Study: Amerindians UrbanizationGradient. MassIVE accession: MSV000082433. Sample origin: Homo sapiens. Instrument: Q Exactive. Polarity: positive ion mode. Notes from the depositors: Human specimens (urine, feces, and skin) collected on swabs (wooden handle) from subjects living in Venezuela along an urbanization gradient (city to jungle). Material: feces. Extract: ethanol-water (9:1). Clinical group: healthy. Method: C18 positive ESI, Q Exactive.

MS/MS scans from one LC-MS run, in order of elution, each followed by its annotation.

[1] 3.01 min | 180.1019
83.0493   45 "C5H7O+ (loss of C5H7NO)"; 93.0700   61 "C7H9+ (loss of C3H5NO2)"; 99.0441   264 "C5H7O2+ (loss of C5H7N)"; 106.0652   39
107.0856   32; 111.0805   72 "C7H11O+ (loss of C3H3NO)"; 117.0699   40; 120.0808   89 "C8H10N+ (loss of C2H4O2)"
121.1013   35; 134.0965   999 "C9H12N+ (loss of CH2O2)"; 147.0679   39; 162.0915   815 "C10H12NO+ (loss of H2O)"
163.1119   38; 180.1020   973 "C10H14NO2+ precursor"
What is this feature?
C10H14NO2+; most likely C10H13NO2 as [M+H]+. No structure assigned. Confidence 0.86.

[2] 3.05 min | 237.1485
81.0701   339 "C6H9+ (loss of C8H12O3)"; 93.0700   428 "C7H9+ (loss of C7H12O3)"; 95.0856   299 "C7H11+ (loss of C7H10O3)"; 107.0857   361 "C8H11+ (loss of C6H10O3)"
109.0649   432 "C7H9O+ (loss of C7H12O2)"; 121.1012   335; 123.0806   290; 139.0755   854 "C8H11O2+ (loss of C6H10O)"
149.0963   453 "C10H13O+ (loss of C4H8O2)"; 151.0756   482 "C9H11O2+ (loss of C5H10O)"; 159.1170   340 "C12H15+ (loss of C2H6O3)"; 177.0914   292
219.1382   875 "C14H19O2+ (loss of H2O)"; 237.1479   999 "C14H21O3+ precursor"
Annotation?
Level 3: related to the [M+H-2H2O]+ ion of Dihydroartemisinin, CC1CCC2C(C)C(O)OC3OC4(C)CCC1C32OO4, with -C (-12.0000 Da). Ion formula C14H21O3+. Treat the relationship as a lead only.

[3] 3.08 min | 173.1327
55.0548   89 "C4H7+ (loss of C9H10)"; 56.9653   143; 67.0546   148 "C5H7+ (loss of C8H10)"; 81.0701   204 "C6H9+ (loss of C7H8)"
95.0856   110 "C7H11+ (loss of C6H6)"; 109.1013   201 "C8H13+ (loss of C5H4)"; 122.0193   189; 131.0856   609 "C10H11+ (loss of C3H6)"
142.0645   100; 145.1013   262 "C11H13+ (loss of C2H4)"; 150.0143   353; 151.0700   100
158.1090   135 "C12H14+•"; 173.1326   999 "C13H17+ precursor"
Annotation?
Ion formula C13H17+; adduct and structure open. Confidence 0.93.

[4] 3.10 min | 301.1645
79.0544   62 "C6H7+"; 81.0700   79 "C6H9+"; 93.0699   118 "C7H9+"; 95.0855   175 "C7H11+"
107.0855   126 "C8H11+ (loss of C7H14O6)"; 119.0855   67 "C9H11+ (loss of C6H14O6)"; 121.1012   96; 135.1168   423
145.1012   199 "C11H13+ (loss of C4H12O6)"; 149.0598   75 "C9H9O2+ (loss of C6H16O4)"; 163.1118   699 "C11H15O+ (loss of C4H10O5)"; 181.1223   144 "C11H17O2+ (loss of C4H8O4)"
227.1279   999 "C12H19O4+ (loss of C3H6O2)"; 283.1535   283 "C15H23O5+ (loss of H2O)"
Best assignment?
C15H25O6+; most likely C15H24O6 as [M+H]+. No structure assigned. Confidence 0.74.

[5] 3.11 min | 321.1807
55.0548   87 "C4H7+"; 83.0857   202 "C6H11+"; 108.0808   537 "C7H10N+"; 126.0914   465 "C7H12NO+ (loss of C10H13NO3)"
136.0758   165 "C8H10NO+ (loss of C9H15NO3)"; 150.0915   720 "C9H12NO+ (loss of C8H13NO3)"; 168.1021   999 "C9H14NO2+ (loss of C8H11NO2)"; 178.0863   557 "C10H12NO2+ (loss of C7H13NO2)"
196.0969   257 "C10H14NO3+ (loss of C7H11NO)"; 233.1650   57 "C14H21N2O+ (loss of C3H4O3)"; 275.1753   341 "C16H23N2O2+ (loss of CH2O2)"; 293.1855   79 "C16H25N2O3+ (loss of CO)"
303.1699   287 "C17H23N2O3+ (loss of H2O)"; 321.1821   93 "C17H25N2O4+ precursor"
Which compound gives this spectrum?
C17H25N2O4+; most likely C17H24N2O4 as [M+H]+. No structure assigned. Confidence 0.92.

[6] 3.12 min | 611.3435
83.0858   108 "C6H11+"; 126.0915   108 "C7H12NO+"; 180.1019   238 "C10H14NO2+"; 285.1592   97 "C17H21N2O2+"
301.1542   379 "C17H21N2O3+"; 303.1697   90 "C17H23N2O3+"; 329.1499   137 "C18H21N2O4+"; 343.1658   411 "C19H23N2O4+"
344.1735   996 "C19H24N2O4+•"; 345.1770   88; 468.2495   999 "C26H34N3O5+ (loss of C7H13NO2)"; 469.2549   129
593.3337   603 "C33H45N4O6+ (loss of H2O)"; 611.3429   177 "C33H47N4O7+ precursor"
Annotation?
C33H47N4O7+; most likely C33H46N4O7 as [M+H]+. No structure assigned. Confidence 0.97.

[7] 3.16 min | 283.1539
93.0700   246 "C7H9+ (loss of C8H14O5)"; 95.0856   285 "C7H11+ (loss of C8H12O5)"; 99.0442   256 "C5H7O2+ (loss of C10H16O3)"; 107.0492   159 "C7H7O+ (loss of C8H16O4)"
107.0856   196 "C8H11+ (loss of C7H12O5)"; 121.1012   187; 135.1168   565; 145.1012   301 "C11H13+ (loss of C4H10O5)"
163.1119   879 "C11H15O+ (loss of C4H8O4)"; 181.1224   199 "C11H17O2+ (loss of C4H6O3)"; 227.1280   999 "C12H19O4+ (loss of C3H4O)"; 247.1328   136 "C15H19O3+ (loss of 2 H2O)"
265.1432   234 "C15H21O4+ (loss of H2O)"; 283.1530   295 "C15H23O5+ precursor"
Annotation?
Ion formula C15H23O5+; adduct and structure open. Confidence 1.00.

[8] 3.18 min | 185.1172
55.0548   312 "C4H7+ (loss of C6H10O3)"; 67.0546   171 "C5H7+ (loss of C5H10O3)"; 69.0703   999 "C5H9+ (loss of C5H8O3)"; 79.0545   269 "C6H7+ (loss of C4H10O3)"
81.0701   589 "C6H9+ (loss of C4H8O3)"; 83.0493   180 "C5H7O+ (loss of C5H10O2)"; 84.9599   106; 93.0700   688 "C7H9+ (loss of C3H8O3)"
95.0856   358 "C7H11+ (loss of C3H6O3)"; 97.0649   308 "C6H9O+ (loss of C4H8O2)"; 97.1012   502 "C7H13+ (loss of C3H4O3)"; 107.0855   132 "C8H11+ (loss of C2H6O3)"
121.1012   781; 139.1118   326 "C9H15O+ (loss of CH2O2)"
Annotation?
C10H17O3+; most likely C10H16O3 as [M+H]+. No structure assigned. Confidence 0.79.
Structure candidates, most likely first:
0.18 Sebacic acid, O=C(O)CCCCCCCCC(=O)O as [M+H-H2O]+
0.03 oxacycloundecane-2,11-dione, O=C1CCCCCCCCC(=O)O1 as [M+H]+
0.79 not listed
